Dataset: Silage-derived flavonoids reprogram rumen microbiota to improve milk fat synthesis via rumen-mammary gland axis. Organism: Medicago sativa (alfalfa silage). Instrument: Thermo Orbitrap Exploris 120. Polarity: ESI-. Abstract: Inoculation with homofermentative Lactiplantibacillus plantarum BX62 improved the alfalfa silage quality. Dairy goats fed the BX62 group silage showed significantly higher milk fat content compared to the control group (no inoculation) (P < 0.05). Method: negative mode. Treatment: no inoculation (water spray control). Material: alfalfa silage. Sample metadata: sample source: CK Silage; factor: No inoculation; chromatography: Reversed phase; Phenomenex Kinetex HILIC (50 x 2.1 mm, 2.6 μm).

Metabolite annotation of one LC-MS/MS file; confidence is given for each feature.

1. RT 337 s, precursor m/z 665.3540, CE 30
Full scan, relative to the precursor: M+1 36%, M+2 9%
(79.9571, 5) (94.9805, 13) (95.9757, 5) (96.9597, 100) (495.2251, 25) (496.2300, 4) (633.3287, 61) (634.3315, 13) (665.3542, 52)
No confident match or formula.

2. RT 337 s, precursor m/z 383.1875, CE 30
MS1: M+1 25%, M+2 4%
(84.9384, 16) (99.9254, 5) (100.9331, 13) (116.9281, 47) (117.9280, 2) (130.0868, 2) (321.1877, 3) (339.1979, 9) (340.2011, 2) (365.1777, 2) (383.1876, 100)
Not annotated.

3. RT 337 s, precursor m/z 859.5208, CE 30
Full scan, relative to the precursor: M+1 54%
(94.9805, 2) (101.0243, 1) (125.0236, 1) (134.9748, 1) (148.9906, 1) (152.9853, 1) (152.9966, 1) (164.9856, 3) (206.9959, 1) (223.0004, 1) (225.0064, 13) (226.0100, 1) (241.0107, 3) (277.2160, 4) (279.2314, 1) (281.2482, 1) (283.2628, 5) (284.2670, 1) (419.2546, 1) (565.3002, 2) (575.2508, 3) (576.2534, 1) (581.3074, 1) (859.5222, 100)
Unassigned.

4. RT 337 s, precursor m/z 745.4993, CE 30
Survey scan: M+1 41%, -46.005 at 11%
(78.9589, 4)(O3P-) (96.9598, 3) (152.9951, 25)(C3H6O5P-) (171.0056, 5)(C3H8O6P-) (227.0314, 8)(C6H12O7P-) (253.2160, 16)(C16H29O2-) (255.2318, 40)(C16H31O2-) (256.2348, 4) (279.2316, 71)(C18H31O2-) (280.2349, 8) (281.2472, 88)(C18H33O2-) (282.2504, 9) (509.2860, 80)(C24H46O9P-) (510.2893, 10) (637.2311, 6) (745.4985, 100)(C40H74O10P- (precursor))
[M-H]- of PG 34:2, C40H75O10P (rule-based lipid annotation).

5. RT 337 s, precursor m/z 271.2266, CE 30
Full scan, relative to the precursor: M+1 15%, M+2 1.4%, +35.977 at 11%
(225.2214, 48)(C15H29O- loss of CH2O2) (226.2247, 5) (271.2266, 100)(C16H31O3- (precursor))
The ion is C16H31O3-. Likely class: Fatty Acyls.

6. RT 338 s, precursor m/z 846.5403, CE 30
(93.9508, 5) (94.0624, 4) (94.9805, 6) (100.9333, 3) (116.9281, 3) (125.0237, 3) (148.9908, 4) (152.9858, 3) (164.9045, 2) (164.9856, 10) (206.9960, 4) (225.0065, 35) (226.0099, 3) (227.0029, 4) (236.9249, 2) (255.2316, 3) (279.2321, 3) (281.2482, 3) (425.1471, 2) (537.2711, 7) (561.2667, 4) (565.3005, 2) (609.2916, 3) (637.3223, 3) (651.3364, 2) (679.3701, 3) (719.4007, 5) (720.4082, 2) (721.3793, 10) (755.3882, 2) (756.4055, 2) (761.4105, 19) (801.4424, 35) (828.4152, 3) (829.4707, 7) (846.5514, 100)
No annotation.

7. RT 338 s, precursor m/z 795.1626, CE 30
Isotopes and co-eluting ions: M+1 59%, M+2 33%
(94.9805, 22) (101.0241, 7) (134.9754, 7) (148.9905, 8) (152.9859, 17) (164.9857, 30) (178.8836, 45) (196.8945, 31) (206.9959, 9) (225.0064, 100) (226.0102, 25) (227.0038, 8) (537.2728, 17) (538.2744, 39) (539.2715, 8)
Not annotated.

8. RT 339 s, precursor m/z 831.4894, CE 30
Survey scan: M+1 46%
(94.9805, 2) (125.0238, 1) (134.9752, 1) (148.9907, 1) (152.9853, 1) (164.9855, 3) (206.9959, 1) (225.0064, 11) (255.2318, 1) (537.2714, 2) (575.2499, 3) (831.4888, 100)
No confident match or formula.

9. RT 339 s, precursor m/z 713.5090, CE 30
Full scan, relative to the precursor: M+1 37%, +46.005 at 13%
(110.9848, 6)(CH4O4P-) (167.0107, 4)(C4H8O5P-) (277.2163, 5) (278.2195, 4) (279.2316, 100)(C18H31O2-) (280.2350, 14) (281.2471, 22)(C18H33O2-) (282.2507, 6) (283.2628, 37)(C18H35O2-) (284.2664, 5) (451.2807, 4) (713.5109, 19)(C40H74O8P- (precursor))
C40H75O8P, seen as [M-H]-: *OCC(COP(=O)(O)OC)O* with * = 2 chains, 36:2 in total.

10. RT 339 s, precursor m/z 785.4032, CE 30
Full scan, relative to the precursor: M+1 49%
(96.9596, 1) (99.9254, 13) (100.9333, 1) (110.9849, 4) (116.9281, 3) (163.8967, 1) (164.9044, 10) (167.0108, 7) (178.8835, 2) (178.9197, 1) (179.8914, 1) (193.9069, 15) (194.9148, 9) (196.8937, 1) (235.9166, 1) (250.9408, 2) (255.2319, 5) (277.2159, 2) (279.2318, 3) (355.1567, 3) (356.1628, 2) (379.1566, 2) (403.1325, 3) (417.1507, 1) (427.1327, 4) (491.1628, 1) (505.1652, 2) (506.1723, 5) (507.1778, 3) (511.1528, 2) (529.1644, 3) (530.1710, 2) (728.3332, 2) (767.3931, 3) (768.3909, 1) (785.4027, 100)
No confident match or formula.

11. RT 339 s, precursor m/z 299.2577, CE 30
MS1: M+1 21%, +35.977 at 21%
(253.2526, 41)(C17H33O- loss of CH2O2) (254.2562, 5) (263.1308, 2) (284.0312, 3) (299.2577, 100)(C18H35O3- (precursor))
The ion is C18H35O3-. Likely class: Fatty Acyls.

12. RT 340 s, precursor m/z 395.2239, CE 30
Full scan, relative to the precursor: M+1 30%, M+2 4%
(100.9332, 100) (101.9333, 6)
No annotation.

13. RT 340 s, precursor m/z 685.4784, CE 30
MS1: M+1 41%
(110.9848, 4)(CH4O4P-) (167.0107, 3) (255.2318, 37)(C16H31O2-) (256.2351, 3) (279.2316, 100)(C18H31O2-) (280.2349, 9) (281.2472, 4) (423.2499, 5)(C20H40O7P-) (685.4780, 19)(C38H70O8P- (precursor))
Ion C38H70O8P-, likely [M-H]- of C38H71O8P; structure open. Likely class: Glycerophospholipids.
Candidates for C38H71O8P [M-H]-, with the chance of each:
CCCCCC=CCC=CCCCCCCCC(=O)OCC(COP(=O)(O)OC)OC(=O)CCCCCCCCCCCCCCC (in silico) (0.13)
CCCCCCC=CCCCCCCCC(=O)OCC(COP(=O)(O)OC)OC(=O)CCCCCCCC=CCCCCCCCC (0.11)
CCCCCCCC=CCCCCCCCC(=O)OCC(COP(=O)(O)OC)OC(=O)CCCCCCCC=CCCCCCCC (0.04)
none of these (0.72)

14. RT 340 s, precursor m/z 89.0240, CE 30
(41.0032, 2)(C2HO- loss of CH4O2) (43.0188, 19)(C2H3O- loss of CH2O2) (60.9929, 2)(CHO3- loss of C2H4) (71.0135, 1)(C3H3O2- loss of H2O) (89.0241, 100)(C3H5O3- (precursor))
The ion is C3H5O3-. Possibly formed in the source.

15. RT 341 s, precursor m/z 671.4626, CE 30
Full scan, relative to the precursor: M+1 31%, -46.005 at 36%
(78.9587, 25)(O3P-) (96.9598, 21) (96.9689, 4) (152.9951, 48)(C3H6O5P-) (241.2163, 9)(C15H29O2-) (255.2318, 100)(C16H31O2-) (256.2351, 15) (265.2163, 8)(C17H29O2-) (279.2317, 54)(C18H31O2-) (280.2349, 5) (391.2238, 29)(C19H36O6P-) (392.2270, 5) (409.2343, 13)(C19H38O7P-) (415.2233, 6)(C21H36O6P-) (435.2501, 3) (517.2094, 3) (671.4673, 27)(C37H68O8P- (precursor))
Level 3: PA 16:0_18:2 | C37H69O8P | [M-H]-.

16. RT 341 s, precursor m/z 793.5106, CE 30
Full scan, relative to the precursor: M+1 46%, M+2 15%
(94.9805, 2)(CH3O3S-) (101.0239, 1)(C4H5O3-) (125.0237, 1)(C6H5O3-) (134.9749, 1)(C3H3O4S-) (148.9909, 1)(C4H5O4S-) (152.9854, 1)(C3H5O5S-) (164.9856, 3)(C4H5O5S-) (178.8835, 2) (196.8940, 2) (206.9959, 1)(C6H7O6S-) (225.0064, 10)(C6H9O7S-) (255.2316, 1)(C16H31O2-) (537.2710, 5)(C25H45O10S-) (538.2744, 1) (793.5103, 100)(C41H77O12S- (precursor))
[M-H]- of SQDG 32:0, C41H78O12S (rule-based lipid annotation).

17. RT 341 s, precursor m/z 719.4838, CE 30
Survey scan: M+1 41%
(78.9587, 3) (85.0292, 7)(C4H5O2-) (96.9597, 4) (113.0239, 35)(C5H5O3-) (152.9952, 20)(C3H6O5P-) (175.0241, 10)(C6H7O6-) (227.0316, 8)(C6H12O7P-) (253.2161, 18)(C16H29O2-) (255.2317, 100)(C16H31O2-) (256.2352, 9) (483.2704, 87)(C22H44O9P-) (484.2740, 12) (719.4850, 36)(C38H72O10P- (precursor))
Fragments are those of a phosphatidylglycerol (or its isomer BMP). Mass fits PG 16:0_16:1, C38H73O10P, as [M-H]-.

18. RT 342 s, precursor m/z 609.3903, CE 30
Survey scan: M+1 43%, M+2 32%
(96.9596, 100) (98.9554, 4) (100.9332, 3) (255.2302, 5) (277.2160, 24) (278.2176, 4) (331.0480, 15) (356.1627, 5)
Unknown.
